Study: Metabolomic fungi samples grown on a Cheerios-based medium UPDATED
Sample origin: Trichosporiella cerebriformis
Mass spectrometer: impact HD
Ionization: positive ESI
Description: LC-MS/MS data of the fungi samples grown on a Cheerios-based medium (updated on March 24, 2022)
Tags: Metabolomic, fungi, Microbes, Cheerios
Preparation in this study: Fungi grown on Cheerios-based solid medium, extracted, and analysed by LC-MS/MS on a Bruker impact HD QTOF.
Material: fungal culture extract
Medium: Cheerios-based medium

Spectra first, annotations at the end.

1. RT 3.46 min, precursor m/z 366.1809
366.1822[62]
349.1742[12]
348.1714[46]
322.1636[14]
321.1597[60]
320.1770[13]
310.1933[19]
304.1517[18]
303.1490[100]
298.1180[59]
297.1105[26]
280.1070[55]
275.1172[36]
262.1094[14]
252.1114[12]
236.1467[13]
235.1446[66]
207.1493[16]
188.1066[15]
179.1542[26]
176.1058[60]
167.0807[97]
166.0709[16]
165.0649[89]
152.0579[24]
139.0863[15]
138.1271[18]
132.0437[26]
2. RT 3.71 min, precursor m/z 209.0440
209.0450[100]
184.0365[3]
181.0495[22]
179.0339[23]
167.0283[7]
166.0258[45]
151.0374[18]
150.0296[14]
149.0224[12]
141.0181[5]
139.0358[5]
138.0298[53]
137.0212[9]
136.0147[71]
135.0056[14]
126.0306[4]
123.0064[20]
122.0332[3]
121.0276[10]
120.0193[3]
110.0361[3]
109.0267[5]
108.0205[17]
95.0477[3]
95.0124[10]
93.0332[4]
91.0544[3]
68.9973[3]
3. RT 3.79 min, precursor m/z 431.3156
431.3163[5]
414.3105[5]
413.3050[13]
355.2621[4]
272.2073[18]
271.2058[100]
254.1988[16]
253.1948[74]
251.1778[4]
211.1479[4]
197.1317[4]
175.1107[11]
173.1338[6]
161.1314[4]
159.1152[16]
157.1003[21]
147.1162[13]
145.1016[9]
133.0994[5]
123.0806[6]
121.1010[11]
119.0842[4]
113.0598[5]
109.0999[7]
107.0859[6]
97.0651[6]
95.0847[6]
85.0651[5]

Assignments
1 (366.1809): Level 3: C21H23N3O3 | [M+H]+ | Brevianamide A or isomer | CC1(C)C2CC34CCCN3C(=O)C2(CC12Nc1ccccc1C2=O)NC4=O. (Organoheterocyclic compounds > Azaspirodecane derivatives).
Peaks: m/z 132.0437 C8H6NO+ | m/z 138.1271 C9H16N+ | m/z 139.0863 C7H11N2O+ | m/z 165.0649 C8H9N2O2+ | m/z 167.0807 C8H11N2O2+ (C13H13NO lost) | m/z 176.1058 C11H14NO+ (C10H10N2O2 lost) | m/z 179.1542 C11H19N2+ (C10H5NO3 lost) | m/z 188.1066 C12H14NO+ (C9H10N2O2 lost) | m/z 207.1493 C12H19N2O+ (C9H5NO2 lost) | m/z 252.1114 C15H14N3O+ (C6H10O2 lost) | m/z 280.1070 C16H14N3O2+ (C5H10O lost) | m/z 297.1105 C16H15N3O3+• | m/z 298.1180 C16H16N3O3+ (C5H8 lost) | m/z 303.1490 C20H19N2O+ (CH5NO2 lost) | m/z 321.1597 C20H21N2O2+ (CH3NO lost) | m/z 366.1822 C21H24N3O3+ precursor
2 (209.0440): Ion formula C10H9O5+; adduct and structure open. (p = 1.00).
Peaks: m/z 93.0332 C6H5O+ (C4H4O4 lost) | m/z 95.0124 C5H3O2+ (C5H6O3 lost) | m/z 95.0477 C6H7O+ (C4H2O4 lost) | m/z 108.0205 C6H4O2+• | m/z 121.0276 C7H5O2+ (C3H4O3 lost) | m/z 136.0147 C7H4O3+• | m/z 138.0298 C7H6O3+• | m/z 141.0181 C6H5O4+ (C4H4O lost) | m/z 149.0224 C8H5O3+ (C2H4O2 lost) | m/z 150.0296 C8H6O3+• | m/z 151.0374 C8H7O3+ (C2H2O2 lost) | m/z 166.0258 C8H6O4+• | m/z 179.0339 C9H7O4+ (CH2O lost) | m/z 181.0495 C9H9O4+ (CO lost) | m/z 209.0450 C10H9O5+ precursor
3 (431.3156): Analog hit: diosgenin | CC1CCC2(OC1)OC1CC3C4CC=C5CC(O)CCC5(C)C4CCC3(C)C1C2C | [M+H]+ | delta +15.9949 | +O. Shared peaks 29, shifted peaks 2. That gives C27H42O4 ([M+H]+). Probably an extra oxygen (hydroxylated or oxidized form); the site is not known. The scaffold is a hypothesis.
Peaks: m/z 95.0847 C7H11+ | m/z 97.0651 C6H9O+ | m/z 107.0859 C8H11+ | m/z 109.0999 C8H13+ | m/z 119.0842 C9H11+ | m/z 121.1010 C9H13+ | m/z 133.0994 C10H13+ | m/z 145.1016 C11H13+ | m/z 147.1162 C11H15+ | m/z 157.1003 C12H13+ | m/z 159.1152 C12H15+ | m/z 175.1107 C12H15O+ | m/z 197.1317 C15H17+ | m/z 211.1479 C16H19+ | m/z 253.1948 C19H25+ (C8H18O4 lost) | m/z 271.2058 C19H27O+ (C8H16O3 lost) | m/z 431.3163 C27H43O4+ precursor
